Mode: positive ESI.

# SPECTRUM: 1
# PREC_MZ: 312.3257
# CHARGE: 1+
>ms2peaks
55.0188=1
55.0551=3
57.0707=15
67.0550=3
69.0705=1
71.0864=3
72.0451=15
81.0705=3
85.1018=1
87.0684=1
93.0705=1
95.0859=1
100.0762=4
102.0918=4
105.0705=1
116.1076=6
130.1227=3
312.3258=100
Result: C20H42NO+; most likely C20H41NO as [M+H]+. No structure assigned. (p = 0.95). Eluted at 9.4 min. Energy setting: 60.
Chance of each structure for C20H41NO [M+H]+: N,N-dimethyloctadecanamide, CCCCCCCCCCCCCCCCCC(=O)N(C)C: 0.43; other: 0.57
Peaks: 55.0188 C3H3O+; 55.0551 C4H7+; 57.0707 C4H9+; 67.0550 C5H7+; 69.0705 C5H9+; 71.0864 C5H11+; 72.0451 C3H6NO+; 81.0705 C6H9+; 85.1018 C6H13+; 93.0705 C7H9+; 95.0859 C7H11+; 100.0762 C5H10NO+; 102.0918 C5H12NO+; 116.1076 C6H14NO+; 130.1227 C7H16NO+; 312.3258 C20H42NO+ (precursor)

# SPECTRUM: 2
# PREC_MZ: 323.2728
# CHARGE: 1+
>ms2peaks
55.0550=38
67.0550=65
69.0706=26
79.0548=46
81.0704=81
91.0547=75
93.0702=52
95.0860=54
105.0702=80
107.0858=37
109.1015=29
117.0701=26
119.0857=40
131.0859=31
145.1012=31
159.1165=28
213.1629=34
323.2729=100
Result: The ion is C24H35+. This ion alone may not settle the call. (p = 0.98). Eluted at 9.2 min. Energy setting: 60.
Peaks: 55.0550 C4H7+; 67.0550 C5H7+; 69.0706 C5H9+; 79.0548 C6H7+; 81.0704 C6H9+; 91.0547 C7H7+; 93.0702 C7H9+; 95.0860 C7H11+; 105.0702 C8H9+; 107.0858 C8H11+; 109.1015 C8H13+; 117.0701 C9H9+; 119.0857 C9H11+; 131.0859 C10H11+; 145.1012 C11H13+; 159.1165 C12H15+; 323.2729 C24H35+ (precursor)

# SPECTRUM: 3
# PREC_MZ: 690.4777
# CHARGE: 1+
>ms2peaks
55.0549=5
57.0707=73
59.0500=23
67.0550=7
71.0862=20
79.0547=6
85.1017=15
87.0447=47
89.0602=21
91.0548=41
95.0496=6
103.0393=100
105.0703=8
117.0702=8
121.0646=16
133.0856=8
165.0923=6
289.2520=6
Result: C36H68NO11+; most likely C36H64O11 as [M+NH4]+. No structure assigned. (p = 0.92). Eluted at 11.0 min. Energy setting: 60.
Chance of each structure for C36H64O11 [M+NH4]+: CCCCCCCCCCCCc1ccc(OCCOCCOCCOCCOCCOCCOCCOCCOCC(=O)O)cc1 (in silico): 0.22; other: 0.78
Peaks: 55.0549 C4H7+; 57.0707 C4H9+; 59.0500 C3H7O+; 67.0550 C5H7+; 71.0862 C5H11+; 79.0547 C6H7+; 85.1017 C6H13+; 87.0447 C4H7O2+; 89.0602 C4H9O2+; 91.0548 C7H7+; 95.0496 C6H7O+; 103.0393 C4H7O3+; 105.0703 C8H9+; 117.0702 C9H9+; 121.0646 C8H9O+; 133.0856 C6H13O3+; 165.0923 C10H13O2+

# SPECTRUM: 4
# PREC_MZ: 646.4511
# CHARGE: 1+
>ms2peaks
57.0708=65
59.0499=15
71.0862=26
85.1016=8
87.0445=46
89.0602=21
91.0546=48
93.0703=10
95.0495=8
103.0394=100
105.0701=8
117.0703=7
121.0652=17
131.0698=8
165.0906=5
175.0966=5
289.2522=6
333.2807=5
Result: C34H64NO10+; most likely C34H60O10 as [M+NH4]+. No structure assigned. (p = 0.93). Eluted at 11.0 min. Energy setting: 60.
Chance of each structure for C34H60O10 [M+NH4]+: CCCCCCCCCCCCc1ccc(OCCOCCOCCOCCOCCOCCOCCOCC(=O)O)cc1 (in silico): 0.20; other: 0.80
Peaks: 57.0708 C4H9+; 59.0499 C3H7O+; 71.0862 C5H11+; 85.1016 C6H13+; 87.0445 C4H7O2+; 91.0546 C7H7+; 93.0703 C7H9+; 95.0495 C6H7O+; 103.0394 C4H7O3+; 105.0701 C8H9+; 117.0703 C9H9+; 121.0652 C8H9O+; 131.0698 C6H11O3+; 175.0966 C8H15O4+; 333.2807 C22H37O2+

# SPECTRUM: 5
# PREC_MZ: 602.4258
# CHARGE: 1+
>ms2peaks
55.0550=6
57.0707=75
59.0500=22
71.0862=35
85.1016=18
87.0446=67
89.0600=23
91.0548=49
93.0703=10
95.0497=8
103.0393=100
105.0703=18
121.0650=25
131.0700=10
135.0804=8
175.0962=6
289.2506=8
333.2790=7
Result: C32H60NO9+; most likely C32H56O9 as [M+NH4]+. No structure assigned. (p = 0.95). Eluted at 11.1 min. Energy setting: 60.
Chance of each structure for C32H56O9 [M+NH4]+: CCCCCCCCCCCCc1ccc(OCCOCCOCCOCCOCCOCCOCC(=O)O)cc1 (in silico): 0.19; CCCCCCCCCCc1ccc(OCCOCCOCCOCCOCCOCCOCCC(=O)OC)cc1 (in silico): 0.03; other: 0.78
Peaks: 55.0550 C4H7+; 57.0707 C4H9+; 59.0500 C3H7O+; 71.0862 C5H11+; 85.1016 C6H13+; 87.0446 C4H7O2+; 91.0548 C7H7+; 93.0703 C7H9+; 95.0497 C6H7O+; 103.0393 C4H7O3+; 105.0703 C8H9+; 121.0650 C8H9O+; 131.0700 C6H11O3+; 135.0804 C9H11O+

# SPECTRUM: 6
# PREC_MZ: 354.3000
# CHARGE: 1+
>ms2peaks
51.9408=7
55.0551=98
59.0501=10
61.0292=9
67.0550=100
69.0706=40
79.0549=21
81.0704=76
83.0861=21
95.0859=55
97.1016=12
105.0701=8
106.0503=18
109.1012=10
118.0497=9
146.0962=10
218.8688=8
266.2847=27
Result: C21H40NO3+; most likely C21H39NO3 as [M+H]+. No structure assigned. (p = 0.95). Eluted at 9.9 min. Energy setting: 60.
Chance of each structure for C21H39NO3 [M+H]+: CCCCCC=CCC=CCCCCCCCCNC(=O)C(O)CO (in silico): 0.19; other: 0.81
Peaks: 55.0551 C4H7+; 59.0501 C3H7O+; 61.0292 C2H5O2+; 67.0550 C5H7+; 69.0706 C5H9+; 79.0549 C6H7+; 81.0704 C6H9+; 83.0861 C6H11+; 95.0859 C7H11+; 97.1016 C7H13+; 105.0701 C8H9+; 106.0503 C3H8NO3+; 109.1012 C8H13+; 118.0497 C4H8NO3+; 146.0962 C10H12N+; 266.2847 C18H36N+ loss of C3H4O3

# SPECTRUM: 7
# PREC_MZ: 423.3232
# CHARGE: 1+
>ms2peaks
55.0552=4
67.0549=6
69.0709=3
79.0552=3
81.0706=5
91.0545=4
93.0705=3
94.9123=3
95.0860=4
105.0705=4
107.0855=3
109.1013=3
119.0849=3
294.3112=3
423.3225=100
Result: The ion is C27H44NaO2+. This ion alone may not settle the call. (p = 0.98). Eluted at 12.5 min. Energy setting: 60.
Peaks: 55.0552 C4H7+; 67.0549 C5H7+; 69.0709 C5H9+; 79.0552 C6H7+; 81.0706 C6H9+; 91.0545 C7H7+; 93.0705 C7H9+; 95.0860 C7H11+; 105.0705 C8H9+; 107.0855 C8H11+; 109.1013 C8H13+; 423.3225 C27H44NaO2+ (precursor)

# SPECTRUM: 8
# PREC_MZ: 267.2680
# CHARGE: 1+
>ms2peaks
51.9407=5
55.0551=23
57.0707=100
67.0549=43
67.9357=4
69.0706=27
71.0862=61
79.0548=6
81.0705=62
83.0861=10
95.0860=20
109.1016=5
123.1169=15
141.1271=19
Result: The ion is C18H35O+. Class: Fatty Acyls. (p = 1.00). Eluted at 10.4 min. Energy setting: 60.
Peaks: 55.0551 C4H7+; 57.0707 C4H9+; 67.0549 C5H7+; 69.0706 C5H9+; 71.0862 C5H11+; 79.0548 C6H7+; 81.0705 C6H9+; 83.0861 C6H11+; 95.0860 C7H11+; 109.1016 C8H13+; 123.1169 C9H15+; 141.1271 C9H17O+

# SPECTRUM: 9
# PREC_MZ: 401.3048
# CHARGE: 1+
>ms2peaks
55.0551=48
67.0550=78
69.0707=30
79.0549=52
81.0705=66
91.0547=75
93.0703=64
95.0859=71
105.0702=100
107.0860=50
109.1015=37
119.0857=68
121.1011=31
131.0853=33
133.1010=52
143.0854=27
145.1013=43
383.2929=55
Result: The ion is C26H41O3+. (p = 0.99). Eluted at 8.9 min. Energy setting: 60.
Peaks: 55.0551 C4H7+; 67.0550 C5H7+; 69.0707 C5H9+; 79.0549 C6H7+; 81.0705 C6H9+; 91.0547 C7H7+; 93.0703 C7H9+; 95.0859 C7H11+; 105.0702 C8H9+; 107.0860 C8H11+; 109.1015 C8H13+; 119.0857 C9H11+; 121.1011 C9H13+; 131.0853 C10H11+; 133.1010 C10H13+; 143.0854 C11H11+; 145.1013 C11H13+

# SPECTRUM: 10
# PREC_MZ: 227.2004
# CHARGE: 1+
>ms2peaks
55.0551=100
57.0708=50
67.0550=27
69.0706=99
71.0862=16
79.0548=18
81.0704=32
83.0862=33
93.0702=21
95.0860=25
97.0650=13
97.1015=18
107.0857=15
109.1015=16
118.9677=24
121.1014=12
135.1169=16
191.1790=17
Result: The ion is C14H27O2+. (p = 1.00). Eluted at 9.4 min. Energy setting: 60.
Peaks: 55.0551 C4H7+; 57.0708 C4H9+; 67.0550 C5H7+; 69.0706 C5H9+; 71.0862 C5H11+; 79.0548 C6H7+; 81.0704 C6H9+; 83.0862 C6H11+; 93.0702 C7H9+; 95.0860 C7H11+; 97.0650 C6H9O+; 97.1015 C7H13+; 107.0857 C8H11+; 109.1015 C8H13+; 121.1014 C9H13+

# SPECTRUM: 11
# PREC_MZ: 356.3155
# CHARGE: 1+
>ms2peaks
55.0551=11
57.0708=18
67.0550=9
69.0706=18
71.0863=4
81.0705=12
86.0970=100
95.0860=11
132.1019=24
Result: C21H42NO3+; most likely C21H41NO3 as [M+H]+. No structure assigned. Class: Carboxylic acids and derivatives. (p = 0.97). Eluted at 10.8 min. Energy setting: 60.
Chance of each structure for C21H41NO3 [M+H]+: 4-methyl-2-(pentadecanoylamino)pentanoic acid, CCCCCCCCCCCCCCC(=O)NC(CC(C)C)C(=O)O (in silico): 0.09; 3-methyl-2-(pentadecanoylamino)pentanoic acid, CCCCCCCCCCCCCCC(=O)NC(C(=O)O)C(C)CC: 0.05; other: 0.86
Peaks: 55.0551 C4H7+; 57.0708 C4H9+; 67.0550 C5H7+; 69.0706 C5H9+; 71.0863 C5H11+; 81.0705 C6H9+; 86.0970 C5H12N+; 95.0860 C7H11+; 132.1019 C6H14NO2+

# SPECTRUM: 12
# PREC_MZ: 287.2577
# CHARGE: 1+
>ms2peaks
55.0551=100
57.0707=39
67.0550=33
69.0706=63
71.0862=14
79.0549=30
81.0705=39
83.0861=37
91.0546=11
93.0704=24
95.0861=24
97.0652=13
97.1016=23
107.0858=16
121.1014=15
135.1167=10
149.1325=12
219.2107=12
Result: C17H35O3+; most likely C17H34O3 as [M+H]+. No structure assigned. (p = 0.96). Eluted at 10.0 min. Energy setting: 60.
Chance of each structure for C17H34O3 [M+H]+: methyl 10-hydroxyhexadecanoate, CCCCCCC(O)CCCCCCCCC(=O)OC: 0.05; methyl 9-hydroxyhexadecanoate, CCCCCCCC(O)CCCCCCCC(=O)OC: 0.05; Methyl 16-hydroxyhexadecanoate, COC(=O)CCCCCCCCCCCCCCCO: 0.04; methyl 8-hydroxyhexadecanoate, CCCCCCCCC(O)CCCCCCC(=O)OC: 0.03; methyl 7-hydroxyhexadecanoate, CCCCCCCCCC(O)CCCCCC(=O)OC: 0.03; other: 0.80
Peaks: 55.0551 C4H7+; 57.0707 C4H9+; 67.0550 C5H7+; 69.0706 C5H9+; 71.0862 C5H11+; 79.0549 C6H7+; 81.0705 C6H9+; 83.0861 C6H11+; 91.0546 C7H7+; 93.0704 C7H9+; 95.0861 C7H11+; 97.0652 C6H9O+; 97.1016 C7H13+; 107.0858 C8H11+; 121.1014 C9H13+; 135.1167 C10H15+; 149.1325 C11H17+; 219.2107 C16H27+ loss of CH8O3

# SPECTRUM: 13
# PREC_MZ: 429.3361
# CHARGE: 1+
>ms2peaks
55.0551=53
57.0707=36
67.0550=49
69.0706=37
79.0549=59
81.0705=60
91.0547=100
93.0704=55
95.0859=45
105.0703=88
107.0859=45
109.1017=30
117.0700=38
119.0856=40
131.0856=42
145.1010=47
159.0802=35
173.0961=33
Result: C28H45O3+; most likely C28H44O3 as [M+H]+. No structure assigned. (p = 0.94). Eluted at 9.9 min. Energy setting: 60.
Chance of each structure for C28H44O3 [M+H]+: Ergosterol peroxide, CC(C)C(C)C=CC(C)C1CCC2C1(C)CCC1C23C=CC2(CC(O)CCC12C)OO3: 0.30; CC(C)CCCC(C)C1CCC2C3CC(=O)C4=CC5OCOC5CC4(C)C3CCC12C: 0.06; CC(=O)OC1CCC2=C(C1)C(=O)CC1C2CCC2(C)C(C(C)CCCC(C)C)CCC12: 0.06; other: 0.58
Peaks: 55.0551 C4H7+; 57.0707 C4H9+; 67.0550 C5H7+; 69.0706 C5H9+; 79.0549 C6H7+; 81.0705 C6H9+; 91.0547 C7H7+; 93.0704 C7H9+; 95.0859 C7H11+; 105.0703 C8H9+; 107.0859 C8H11+; 109.1017 C8H13+; 117.0700 C9H9+; 119.0856 C9H11+; 131.0856 C10H11+; 145.1010 C11H13+; 159.0802 C11H11O+; 173.0961 C12H13O+

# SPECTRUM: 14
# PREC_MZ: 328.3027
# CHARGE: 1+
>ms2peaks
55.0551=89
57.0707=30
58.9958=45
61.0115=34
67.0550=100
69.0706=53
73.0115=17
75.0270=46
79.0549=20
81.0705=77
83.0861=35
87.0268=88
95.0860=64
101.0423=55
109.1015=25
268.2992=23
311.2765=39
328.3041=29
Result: The ion is C20H42NS+. (p = 0.96). Eluted at 9.3 min. Energy setting: 60.
Peaks: 55.0551 C4H7+; 57.0707 C4H9+; 58.9958 C2H3S+; 61.0115 C2H5S+; 67.0550 C5H7+; 69.0706 C5H9+; 73.0115 C3H5S+; 75.0270 C3H7S+; 79.0549 C6H7+; 81.0705 C6H9+; 83.0861 C6H11+; 87.0268 C4H7S+; 95.0860 C7H11+; 101.0423 C5H9S+; 109.1015 C8H13+; 328.3041 C20H42NS+ (precursor)

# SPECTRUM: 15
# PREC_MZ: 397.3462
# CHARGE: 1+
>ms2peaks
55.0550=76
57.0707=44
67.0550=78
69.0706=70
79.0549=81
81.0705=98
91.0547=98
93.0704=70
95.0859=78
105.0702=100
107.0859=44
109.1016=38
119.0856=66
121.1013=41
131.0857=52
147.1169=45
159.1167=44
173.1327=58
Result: Neutral formula C28H44O ([M+H]+); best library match ergocalciferol, SMILES C=C1CCC(O)CC1=CC=C1CCCC2(C)C1CCC2C(C)C=CC(C)C(C)C. Isomers are not excluded. Eluted at 10.7 min. Energy setting: 60.
Peaks: 55.0550 C4H7+; 57.0707 C4H9+; 67.0550 C5H7+; 69.0706 C5H9+; 79.0549 C6H7+; 81.0705 C6H9+; 91.0547 C7H7+; 93.0704 C7H9+; 95.0859 C7H11+; 105.0702 C8H9+; 107.0859 C8H11+; 109.1016 C8H13+; 119.0856 C9H11+; 121.1013 C9H13+; 131.0857 C10H11+; 147.1169 C11H15+; 159.1167 C12H15+; 173.1327 C13H17+

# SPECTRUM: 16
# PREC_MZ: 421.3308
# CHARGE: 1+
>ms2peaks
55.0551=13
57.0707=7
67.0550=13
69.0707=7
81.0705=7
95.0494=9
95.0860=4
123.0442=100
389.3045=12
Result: C26H45O4+; most likely C26H44O4 as [M+H]+. No structure assigned. (p = 0.94). Eluted at 11.7 min. Energy setting: 60.
Chance of each structure for C26H44O4 [M+H]+: COC(=O)CCCCCCCCCCCCCCCCCCc1cc(O)cc(O)c1 (in silico): 0.14; CCCCCCCCCCCCCCCCC(Cc1cc(O)cc(O)c1)C(=O)OC (in silico): 0.04; other: 0.82
Peaks: 55.0551 C4H7+; 57.0707 C4H9+; 67.0550 C5H7+; 69.0707 C5H9+; 81.0705 C6H9+; 95.0494 C6H7O+; 95.0860 C7H11+; 123.0442 C7H7O2+

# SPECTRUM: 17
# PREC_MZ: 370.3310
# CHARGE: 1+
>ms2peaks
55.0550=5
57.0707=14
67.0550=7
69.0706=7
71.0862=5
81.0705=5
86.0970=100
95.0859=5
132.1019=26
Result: C22H44NO3+; most likely C22H43NO3 as [M+H]+. No structure assigned. (p = 0.98). Eluted at 11.5 min. Energy setting: 60.
Chance of each structure for C22H43NO3 [M+H]+: Leu-C16:0, CCCCCCCCCCCCCCCC(=O)NC(CC(C)C)C(=O)O: 0.30; N-Palmitoyl isoleucine, CCCCCCCCCCCCCCCC(=O)NC(C(=O)O)C(C)CC: 0.09; other: 0.61
Peaks: 55.0550 C4H7+; 57.0707 C4H9+; 67.0550 C5H7+; 69.0706 C5H9+; 71.0862 C5H11+; 81.0705 C6H9+; 86.0970 C5H12N+; 95.0859 C7H11+; 132.1019 C6H14NO2+

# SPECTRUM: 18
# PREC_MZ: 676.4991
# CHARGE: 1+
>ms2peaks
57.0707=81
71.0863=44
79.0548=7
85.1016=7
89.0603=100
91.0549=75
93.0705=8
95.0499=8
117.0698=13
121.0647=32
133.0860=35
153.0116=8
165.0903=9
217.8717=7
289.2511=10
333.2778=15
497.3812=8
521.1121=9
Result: C36H70NO10+; most likely C36H66O10 as [M+NH4]+. No structure assigned. Class: Phenol ethers. (p = 0.91). Eluted at 11.3 min. Energy setting: 60.
Chance of each structure for C36H66O10 [M+NH4]+: CCCCCCCCCCCCc1ccc(OCCOCCOCCOCCOCCOCCOCCOCCOCCO)cc1: 0.47; CCCCCCCCCCc1ccc(OCCCCOCCOCCOCCOCCOCCOCCOCCOCCO)cc1 (in silico): 0.03; other: 0.50
Peaks: 57.0707 C4H9+; 71.0863 C5H11+; 79.0548 C6H7+; 85.1016 C6H13+; 91.0549 C7H7+; 93.0705 C7H9+; 95.0499 C6H7O+; 117.0698 C9H9+; 121.0647 C8H9O+

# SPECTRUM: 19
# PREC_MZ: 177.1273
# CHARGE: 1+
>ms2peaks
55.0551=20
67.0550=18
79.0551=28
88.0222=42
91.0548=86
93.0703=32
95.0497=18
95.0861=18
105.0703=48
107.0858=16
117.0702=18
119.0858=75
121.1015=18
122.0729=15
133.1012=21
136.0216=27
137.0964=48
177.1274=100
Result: The ion is C12H17O+. (p = 0.98). Eluted at 10.8 min. Energy setting: 60.
Peaks: 55.0551 C4H7+; 67.0550 C5H7+; 79.0551 C6H7+ loss of C6H10O; 91.0548 C7H7+ loss of C5H10O; 93.0703 C7H9+ loss of C5H8O; 95.0497 C6H7O+ loss of C6H10; 95.0861 C7H11+ loss of C5H6O; 105.0703 C8H9+ loss of C4H8O; 107.0858 C8H11+ loss of C4H6O; 117.0702 C9H9+ loss of C3H8O; 119.0858 C9H11+ loss of C3H6O; 121.1015 C9H13+ loss of C3H4O; 122.0729 C8H10O+•; 133.1012 C10H13+ loss of C2H4O; 137.0964 C9H13O+ loss of C3H4; 177.1274 C12H17O+ (precursor)

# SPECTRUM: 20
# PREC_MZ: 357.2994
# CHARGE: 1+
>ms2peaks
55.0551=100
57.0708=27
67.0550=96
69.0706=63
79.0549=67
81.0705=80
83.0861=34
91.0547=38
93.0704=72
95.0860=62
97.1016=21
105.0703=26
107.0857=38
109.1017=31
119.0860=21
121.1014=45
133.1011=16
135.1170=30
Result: Lipid MG 18:1 (C21H40O4, [M+H]+); chains and positions are not fixed. (p = 0.93). Eluted at 9.1 min. Energy setting: 60.
Peaks: 55.0551 C4H7+; 57.0708 C4H9+; 67.0550 C5H7+; 69.0706 C5H9+; 79.0549 C6H7+; 81.0705 C6H9+; 83.0861 C6H11+; 91.0547 C7H7+; 93.0704 C7H9+; 95.0860 C7H11+; 97.1016 C7H13+; 105.0703 C8H9+; 107.0857 C8H11+; 109.1017 C8H13+; 119.0860 C9H11+; 121.1014 C9H13+; 133.1011 C10H13+; 135.1170 C10H15+

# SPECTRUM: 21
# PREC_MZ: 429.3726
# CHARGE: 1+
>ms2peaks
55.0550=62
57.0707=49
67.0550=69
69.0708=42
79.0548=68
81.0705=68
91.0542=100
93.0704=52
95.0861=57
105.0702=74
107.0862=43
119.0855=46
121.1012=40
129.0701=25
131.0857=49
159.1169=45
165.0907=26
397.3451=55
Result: The ion is C29H49O2+. (p = 0.94). Eluted at 12.8 min. Energy setting: 60.
Peaks: 55.0550 C4H7+; 57.0707 C4H9+; 67.0550 C5H7+; 69.0708 C5H9+; 79.0548 C6H7+; 81.0705 C6H9+; 91.0542 C7H7+; 93.0704 C7H9+; 95.0861 C7H11+; 105.0702 C8H9+; 107.0862 C8H11+; 119.0855 C9H11+; 121.1012 C9H13+; 129.0701 C10H9+; 131.0857 C10H11+; 159.1169 C12H15+; 165.0907 C10H13O2+

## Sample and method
Organism: Rattus norvegicus
Acquired on: Thermo Q Exactive Orbitrap
Preparation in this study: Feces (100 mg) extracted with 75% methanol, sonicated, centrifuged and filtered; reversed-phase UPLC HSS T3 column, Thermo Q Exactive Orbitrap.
Dose: 100 mg/kg body weight
Time: 2 weeks
Material: feces
Health: CCl4-induced liver fibrosis
Sample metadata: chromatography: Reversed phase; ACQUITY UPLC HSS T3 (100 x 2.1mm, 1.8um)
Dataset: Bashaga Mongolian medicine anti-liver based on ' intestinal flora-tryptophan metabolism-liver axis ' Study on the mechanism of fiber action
